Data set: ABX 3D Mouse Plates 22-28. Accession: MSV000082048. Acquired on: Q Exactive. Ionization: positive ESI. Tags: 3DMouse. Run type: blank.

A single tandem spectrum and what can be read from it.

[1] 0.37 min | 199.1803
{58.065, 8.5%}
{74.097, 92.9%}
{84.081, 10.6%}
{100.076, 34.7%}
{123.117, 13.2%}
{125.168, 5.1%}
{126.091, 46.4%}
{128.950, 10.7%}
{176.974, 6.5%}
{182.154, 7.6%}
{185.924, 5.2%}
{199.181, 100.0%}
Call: Ion formula C11H23N2O+; adduct and structure open.
Chance of each structure for C11H22N2O [M+H]+: 21% 2-amino-N,N-diethylcyclohexane-1-carboxamide, CCN(CC)C(=O)C1CCCCC1N | 79% not listed
Assigned peaks: 58.065: C3H8N+ | 74.097: C4H12N+ | 84.081: C5H10N+ | 100.076: C5H10NO+ | 123.117: C9H15+ | 126.091: C7H12NO+ | 182.154: C11H20NO+ | 199.181: C11H23N2O+ precursor
